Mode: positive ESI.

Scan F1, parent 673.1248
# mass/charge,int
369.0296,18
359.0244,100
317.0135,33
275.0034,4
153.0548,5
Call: Ion C27H29O20+; neutral C27H28O20, RDBE 14; structure open. It comes off at 2.8 min.

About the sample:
Organism or sample type: Picea glauca
MS platform: Orbitrap Fusion
Setting: botanical garden, adult live plants
Material: leaf
Dataset: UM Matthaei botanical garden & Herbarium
